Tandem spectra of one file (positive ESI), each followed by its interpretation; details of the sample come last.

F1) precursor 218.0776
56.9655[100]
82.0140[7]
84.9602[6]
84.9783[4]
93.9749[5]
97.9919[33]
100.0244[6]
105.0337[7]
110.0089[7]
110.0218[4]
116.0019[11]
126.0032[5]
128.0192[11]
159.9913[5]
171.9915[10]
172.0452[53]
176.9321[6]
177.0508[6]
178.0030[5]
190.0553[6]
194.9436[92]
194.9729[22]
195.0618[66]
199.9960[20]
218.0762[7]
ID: Not annotated. Observed at 4.2 min.

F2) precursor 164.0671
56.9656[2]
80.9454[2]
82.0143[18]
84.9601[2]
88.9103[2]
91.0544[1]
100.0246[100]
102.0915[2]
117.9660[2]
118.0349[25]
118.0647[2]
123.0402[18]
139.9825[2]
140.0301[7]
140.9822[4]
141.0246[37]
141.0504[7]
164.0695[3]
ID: Not annotated. Observed at 4.3 min.

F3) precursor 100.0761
53.0394[1]
55.0186[5] "C3H3O+ (loss of C2H7N)"
55.0550[73] "C4H7+ (loss of CH3NO)"
56.0501[5] "C3H6N+ (loss of C2H4O)"
56.9656[2]
57.0456[1]
57.0706[49] "C4H9+ (loss of HNCO)"
58.0657[1]
58.9615[7]
72.0448[2]
72.0813[7] "C4H10N+ (loss of CO)"
82.0294[6]
82.0655[2]
83.0131[11]
83.0245[2]
83.0496[43] "C5H7O+ (loss of NH3)"
83.0860[9]
100.0760[100] "C5H10NO+ (precursor)"
ID: Composition C5H10NO+; not identified further. Observed at 4.4 min.

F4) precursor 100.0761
53.0394[1]
55.0186[3]
55.0550[69] "C4H7+ (loss of CH3NO)"
56.0502[2]
56.9655[1]
57.0455[2]
57.0706[42] "C4H9+ (loss of HNCO)"
58.0295[2]
58.9616[3]
70.8812[2]
70.8848[5]
72.0449[3] "C3H6NO+ (loss of C2H4)"
72.0813[6] "C4H10N+ (loss of CO)"
82.0293[3]
82.0659[2]
83.0132[13]
83.0246[6]
83.0496[43] "C5H7O+ (loss of NH3)"
83.0858[6]
100.0760[100] "C5H10NO+ (precursor)"
ID: Composition C5H10NO+; not identified further. Observed at 4.6 min.

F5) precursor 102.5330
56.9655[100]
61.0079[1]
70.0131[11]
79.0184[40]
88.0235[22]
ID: No annotation. Observed at 4.8 min.

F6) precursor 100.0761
55.0185[7] "C3H3O+ (loss of C2H7N)"
55.0550[56] "C4H7+ (loss of CH3NO)"
56.0501[3] "C3H6N+ (loss of C2H4O)"
57.0706[44] "C4H9+ (loss of HNCO)"
58.0659[2]
58.9614[8]
72.0450[3] "C3H6NO+ (loss of C2H4)"
72.0814[7] "C4H10N+ (loss of CO)"
82.0290[4]
82.0656[4] "C5H8N+ (loss of H2O)"
83.0132[13]
83.0243[7]
83.0496[45] "C5H7O+ (loss of NH3)"
83.0859[11]
100.0760[100] "C5H10NO+ (precursor)"
ID: Composition C5H10NO+; not identified further. Observed at 4.8 min.

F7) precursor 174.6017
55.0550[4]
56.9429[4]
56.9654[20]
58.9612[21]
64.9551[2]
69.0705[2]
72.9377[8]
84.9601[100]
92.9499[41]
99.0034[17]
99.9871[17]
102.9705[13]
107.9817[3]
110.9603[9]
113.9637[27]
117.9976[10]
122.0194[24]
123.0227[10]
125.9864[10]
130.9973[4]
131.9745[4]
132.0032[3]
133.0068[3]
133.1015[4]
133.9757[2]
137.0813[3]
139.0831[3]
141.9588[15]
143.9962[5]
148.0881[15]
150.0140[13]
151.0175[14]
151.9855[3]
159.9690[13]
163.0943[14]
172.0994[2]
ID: Unknown. Observed at 4.9 min.

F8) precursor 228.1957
55.0550[37] "C4H7+"
55.9352[8]
56.9656[6]
57.0706[5] "C4H9+"
67.0548[59] "C5H7+"
69.0704[26] "C5H9+"
71.0499[4]
81.0704[51] "C6H9+"
83.0861[35] "C6H11+"
84.9604[6]
93.0703[7] "C7H9+"
95.0859[100] "C7H11+"
97.0652[4] "C6H9O+"
97.1017[22] "C7H13+"
105.0703[6] "C8H9+"
107.0855[4] "C8H11+"
109.1013[54] "C8H13+"
111.0810[7] "C7H11O+"
111.1090[4]
119.0857[6] "C9H11+"
121.1014[4]
128.9509[5]
133.1013[7] "C10H13+ (loss of C3H13NO2)"
147.1166[7] "C11H15+ (loss of C2H11NO2)"
151.1476[8] "C11H19+ (loss of C2H7NO2)"
163.9391[12]
175.1483[51] "C13H19+ (loss of 2 H2O + NH3)"
176.9812[5]
181.9508[7]
186.9544[4]
193.1587[28] "C13H21O+ (loss of H2O + NH3)"
200.0553[4]
208.0736[5]
209.9808[6]
211.1692[8] "C13H23O2+ (loss of NH3)"
228.1951[18] "C13H26NO2+ (precursor)"
ID: Composition C13H26NO2+; not identified further. Observed at 5.0 min.

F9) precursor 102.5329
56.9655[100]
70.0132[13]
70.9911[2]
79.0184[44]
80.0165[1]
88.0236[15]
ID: Unassigned. Observed at 5.0 min.

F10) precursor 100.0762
55.0185[4] "C3H3O+ (loss of C2H7N)"
55.0549[55] "C4H7+ (loss of CH3NO)"
56.0502[7] "C3H6N+ (loss of C2H4O)"
57.0706[36] "C4H9+ (loss of HNCO)"
58.0659[4] "C3H8N+ (loss of C2H2O)"
58.9613[9]
69.9548[15]
72.0449[3] "C3H6NO+ (loss of C2H4)"
72.0813[10] "C4H10N+ (loss of CO)"
76.9057[2]
82.0292[4]
82.0654[3] "C5H8N+ (loss of H2O)"
83.0134[15]
83.0245[4]
83.0496[40] "C5H7O+ (loss of NH3)"
83.0860[9]
100.0760[100] "C5H10NO+ (precursor)"
ID: Composition C5H10NO+; not identified further. Observed at 5.0 min.

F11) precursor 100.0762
55.0185[10] "C3H3O+ (loss of C2H7N)"
55.0550[61] "C4H7+ (loss of CH3NO)"
56.0501[3] "C3H6N+ (loss of C2H4O)"
57.0706[33] "C4H9+ (loss of HNCO)"
58.9614[4]
72.0449[3] "C3H6NO+ (loss of C2H4)"
72.0812[4] "C4H10N+ (loss of CO)"
82.0293[5]
82.0658[4] "C5H8N+ (loss of H2O)"
83.0130[16]
83.0244[4]
83.0496[36] "C5H7O+ (loss of NH3)"
83.0859[15]
100.0760[100] "C5H10NO+ (precursor)"
ID: Composition C5H10NO+; not identified further. Observed at 5.2 min.

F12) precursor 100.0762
55.0183[7] "C3H3O+ (loss of C2H7N)"
55.0549[47] "C4H7+ (loss of CH3NO)"
56.0502[3] "C3H6N+ (loss of C2H4O)"
57.0453[3]
57.0705[26] "C4H9+ (loss of HNCO)"
58.0658[2] "C3H8N+ (loss of C2H2O)"
58.9614[8]
72.0448[4] "C3H6NO+ (loss of C2H4)"
72.0813[8] "C4H10N+ (loss of CO)"
82.0291[3]
82.0653[2] "C5H8N+ (loss of H2O)"
83.0134[14]
83.0243[5]
83.0496[28] "C5H7O+ (loss of NH3)"
83.0860[11]
100.0759[100] "C5H10NO+ (precursor)"
ID: Composition C5H10NO+; not identified further. Observed at 5.4 min.

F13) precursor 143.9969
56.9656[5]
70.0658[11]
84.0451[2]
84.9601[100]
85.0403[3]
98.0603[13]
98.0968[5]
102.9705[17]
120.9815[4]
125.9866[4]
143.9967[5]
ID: No annotation. Observed at 5.5 min.

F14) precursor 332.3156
57.0706[4] "C4H9+"
58.0658[1]
70.0658[15] "C4H8N+"
71.0862[1]
88.0762[19] "C4H10NO+"
102.0917[14] "C5H12NO+"
237.9240[1]
255.1343[1]
270.2786[42] "C17H36NO+ (loss of C2H6O2)"
277.0466[1]
314.3036[1]
332.3152[100] "C19H42NO3+ (precursor)"
ID: Composition C19H42NO3+; not identified further. Class: Organonitrogen compounds. Observed at 5.6 min.

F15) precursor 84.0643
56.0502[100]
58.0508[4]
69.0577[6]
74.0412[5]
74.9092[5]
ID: Not annotated. Observed at 5.6 min.

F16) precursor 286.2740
56.0501[2]
57.0706[7] "C4H9+"
58.0659[6] "C3H8N+"
70.0657[4] "C4H8N+"
71.0861[3]
72.0814[2]
85.1017[2]
86.0605[21] "C4H8NO+"
100.0760[28] "C5H10NO+"
104.0706[1]
118.0863[3]
252.9446[2]
262.9273[3]
268.2631[100] "C17H34NO+ (loss of H2O)"
280.9385[1]
286.2737[46] "C17H36NO2+ (precursor)"
ID: Ion C17H36NO2+, likely [M+H]+ of C17H35NO2; structure open. Observed at 5.6 min.

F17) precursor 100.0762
55.0185[5] "C3H3O+ (loss of C2H7N)"
55.0549[51] "C4H7+ (loss of CH3NO)"
56.0504[3] "C3H6N+ (loss of C2H4O)"
57.0706[26] "C4H9+ (loss of HNCO)"
58.9616[4]
70.0811[17]
72.0449[5] "C3H6NO+ (loss of C2H4)"
72.0813[12] "C4H10N+ (loss of CO)"
82.0294[5]
82.0657[4] "C5H8N+ (loss of H2O)"
83.0134[14]
83.0245[5]
83.0496[29] "C5H7O+ (loss of NH3)"
83.0860[18]
100.0760[100] "C5H10NO+ (precursor)"
ID: Composition C5H10NO+; not identified further. Observed at 5.7 min.

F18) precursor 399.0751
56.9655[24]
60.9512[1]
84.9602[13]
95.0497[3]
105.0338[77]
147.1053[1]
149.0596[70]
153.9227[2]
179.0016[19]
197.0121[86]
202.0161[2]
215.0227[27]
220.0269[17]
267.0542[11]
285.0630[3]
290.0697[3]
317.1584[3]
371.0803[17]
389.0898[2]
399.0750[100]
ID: No annotation. Observed at 5.8 min.

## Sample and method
Instrument: Q Exactive Plus
Sample metadata: setting: city: McLoud; extract: methanol/dichloromethane/ethyl acetate/acetonitrile 1:1:1:1; state: OK; method: C18 reverse phase, positive mode, Q Exactive Plus; material: backyard soil
Study: Universtiy of Oklahoma USA soils 2019
